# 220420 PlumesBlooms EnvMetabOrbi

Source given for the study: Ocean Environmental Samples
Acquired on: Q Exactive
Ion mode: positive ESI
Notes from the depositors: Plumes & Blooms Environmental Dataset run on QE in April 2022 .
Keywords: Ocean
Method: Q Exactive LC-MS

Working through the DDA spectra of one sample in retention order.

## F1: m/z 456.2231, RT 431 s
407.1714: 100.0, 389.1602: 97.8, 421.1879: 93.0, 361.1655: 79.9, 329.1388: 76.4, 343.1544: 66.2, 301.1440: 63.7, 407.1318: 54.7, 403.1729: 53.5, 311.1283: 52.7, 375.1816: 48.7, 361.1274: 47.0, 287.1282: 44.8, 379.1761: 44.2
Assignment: Likely formula C22H30O9 ([M+NH4]+, ion C22H34NO9+). Confidence 0.96.
Fragment ions: 311.1283 = C19H19O4+ | 329.1388 = C19H21O5+ | 343.1544 = C20H23O5+ | 361.1274 = C19H21O7+ (loss of C3H13NO2) | 361.1655 = C20H25O6+ (loss of C2H9NO3) | 375.1816 = C21H27O6+ (loss of CH7NO3) | 379.1761 = C20H27O7+ (loss of C2H7NO2) | 389.1602 = C21H25O7+ (loss of CH9NO2) | 407.1714 = C21H27O8+ (loss of CH7NO)

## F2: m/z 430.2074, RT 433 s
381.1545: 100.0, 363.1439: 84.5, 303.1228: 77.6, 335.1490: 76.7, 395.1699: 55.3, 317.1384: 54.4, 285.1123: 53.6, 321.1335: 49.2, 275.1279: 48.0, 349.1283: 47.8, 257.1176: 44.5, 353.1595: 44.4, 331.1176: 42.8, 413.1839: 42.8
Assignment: Likely formula C20H28O9 ([M+NH4]+, ion C20H32NO9+). Confidence 0.97.
Fragment ions: 285.1123 = C17H17O4+ | 303.1228 = C17H19O5+ | 317.1384 = C18H21O5+ | 321.1335 = C17H21O6+ | 331.1176 = C18H19O6+ (loss of C2H13NO3) | 335.1490 = C18H23O6+ (loss of C2H9NO3) | 349.1283 = C18H21O7+ (loss of C2H11NO2) | 353.1595 = C18H25O7+ (loss of C2H7NO2) | 363.1439 = C19H23O7+ (loss of CH9NO2) | 381.1545 = C19H25O8+ (loss of CH7NO) | 395.1699 = C20H27O8+ (loss of H2O + NH3)

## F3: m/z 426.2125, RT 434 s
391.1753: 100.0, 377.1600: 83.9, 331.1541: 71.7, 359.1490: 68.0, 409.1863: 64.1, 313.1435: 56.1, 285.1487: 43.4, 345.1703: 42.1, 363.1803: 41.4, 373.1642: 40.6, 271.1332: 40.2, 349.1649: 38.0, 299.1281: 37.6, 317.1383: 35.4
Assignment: Likely formula C21H28O8 ([M+NH4]+, ion C21H32NO8+). Confidence 0.98.
Fragment ions: 285.1487 = C18H21O3+ | 299.1281 = C18H19O4+ | 313.1435 = C19H21O4+ | 317.1383 = C18H21O5+ | 331.1541 = C19H23O5+ (loss of C2H9NO3) | 345.1703 = C20H25O5+ (loss of CH7NO3) | 349.1649 = C19H25O6+ (loss of C2H7NO2) | 359.1490 = C20H23O6+ (loss of CH9NO2) | 363.1803 = C20H27O6+ (loss of CH5NO2) | 373.1642 = C21H25O6+ (loss of 2 H2O + NH3) | 377.1600 = C20H25O7+ (loss of CH7NO) | 391.1753 = C21H27O7+ (loss of H2O + NH3) | 409.1863 = C21H29O8+ (loss of NH3)

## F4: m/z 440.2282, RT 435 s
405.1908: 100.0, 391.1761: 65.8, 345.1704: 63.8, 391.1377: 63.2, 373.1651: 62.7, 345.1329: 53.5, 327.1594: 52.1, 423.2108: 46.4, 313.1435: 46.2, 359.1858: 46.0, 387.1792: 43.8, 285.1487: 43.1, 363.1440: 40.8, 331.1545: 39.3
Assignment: Likely formula C22H30O8 ([M+NH4]+, ion C22H34NO8+). Confidence 0.98.
Fragment ions: 313.1435 = C19H21O4+ | 327.1594 = C20H23O4+ | 331.1545 = C19H23O5+ | 345.1329 = C19H21O6+ (loss of C3H13NO2) | 345.1704 = C20H25O5+ (loss of C2H9NO3) | 359.1858 = C21H27O5+ (loss of CH7NO3) | 363.1440 = C19H23O7+ (loss of C3H11NO) | 373.1651 = C21H25O6+ (loss of CH9NO2) | 391.1761 = C21H27O7+ (loss of CH7NO) | 405.1908 = C22H29O7+ (loss of H2O + NH3)

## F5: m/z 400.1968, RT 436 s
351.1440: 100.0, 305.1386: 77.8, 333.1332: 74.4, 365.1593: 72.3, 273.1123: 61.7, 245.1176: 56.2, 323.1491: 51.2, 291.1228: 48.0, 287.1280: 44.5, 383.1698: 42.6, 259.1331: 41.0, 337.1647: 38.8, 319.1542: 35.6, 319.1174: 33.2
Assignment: Likely formula C19H26O8 ([M+NH4]+, ion C19H30NO8+). Confidence 0.99.
Fragment ions: 259.1331 = C16H19O3+ | 273.1123 = C16H17O4+ | 287.1280 = C17H19O4+ | 291.1228 = C16H19O5+ | 305.1386 = C17H21O5+ (loss of C2H9NO3) | 319.1174 = C17H19O6+ (loss of C2H11NO2) | 319.1542 = C18H23O5+ (loss of CH7NO3) | 323.1491 = C17H23O6+ (loss of C2H7NO2) | 333.1332 = C18H21O6+ (loss of CH9NO2) | 337.1647 = C18H25O6+ (loss of CH5NO2) | 351.1440 = C18H23O7+ (loss of CH7NO) | 365.1593 = C19H25O7+ (loss of H2O + NH3) | 383.1698 = C19H27O8+ (loss of NH3)

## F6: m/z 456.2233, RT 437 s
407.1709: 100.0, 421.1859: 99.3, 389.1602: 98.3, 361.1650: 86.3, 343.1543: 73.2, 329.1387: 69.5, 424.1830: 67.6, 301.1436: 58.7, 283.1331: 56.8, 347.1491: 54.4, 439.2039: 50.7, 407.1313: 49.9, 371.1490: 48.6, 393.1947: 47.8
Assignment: Composition C22H34NO9+; not identified further. Confidence 1.00.
Fragment ions: 329.1387 = C19H21O5+ | 343.1543 = C20H23O5+ | 347.1491 = C19H23O6+ | 361.1650 = C20H25O6+ (loss of C2H9NO3) | 371.1490 = C21H23O6+ (loss of CH11NO3) | 389.1602 = C21H25O7+ (loss of CH9NO2) | 407.1709 = C21H27O8+ (loss of CH7NO) | 421.1859 = C22H29O8+ (loss of H2O + NH3)

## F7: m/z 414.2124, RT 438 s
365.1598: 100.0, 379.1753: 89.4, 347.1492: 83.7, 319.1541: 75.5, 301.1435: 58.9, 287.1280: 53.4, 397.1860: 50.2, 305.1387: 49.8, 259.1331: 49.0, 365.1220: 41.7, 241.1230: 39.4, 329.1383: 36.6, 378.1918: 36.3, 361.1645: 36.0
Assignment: Composition C20H32NO8+; not identified further. Confidence 1.00.
Fragment ions: 287.1280 = C17H19O4+ | 301.1435 = C18H21O4+ | 305.1387 = C17H21O5+ | 319.1541 = C18H23O5+ (loss of C2H9NO3) | 329.1383 = C19H21O5+ (loss of CH11NO3) | 347.1492 = C19H23O6+ (loss of CH9NO2) | 361.1645 = C20H25O6+ (loss of 2 H2O + NH3) | 365.1598 = C19H25O7+ (loss of CH7NO) | 378.1918 = C20H28NO6+ (loss of 2 H2O) | 379.1753 = C20H27O7+ (loss of H2O + NH3) | 397.1860 = C20H29O8+ (loss of NH3)

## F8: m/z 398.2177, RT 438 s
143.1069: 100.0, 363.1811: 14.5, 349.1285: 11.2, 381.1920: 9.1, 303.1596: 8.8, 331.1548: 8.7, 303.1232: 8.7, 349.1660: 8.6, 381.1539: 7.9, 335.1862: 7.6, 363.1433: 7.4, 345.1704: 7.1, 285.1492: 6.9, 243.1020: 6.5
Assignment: Likely formula C20H28O7 ([M+NH4]+, ion C20H32NO7+). Confidence 0.99.
Fragment ions: 143.1069 = C8H15O2+ | 285.1492 = C18H21O3+ | 303.1232 = C17H19O5+ (loss of C3H13NO2) | 303.1596 = C18H23O4+ (loss of C2H9NO3) | 331.1548 = C19H23O5+ (loss of CH9NO2) | 335.1862 = C19H27O5+ (loss of CH5NO2) | 345.1704 = C20H25O5+ (loss of 2 H2O + NH3) | 349.1660 = C19H25O6+ (loss of CH7NO) | 363.1811 = C20H27O6+ (loss of H2O + NH3) | 381.1920 = C20H29O7+ (loss of NH3)
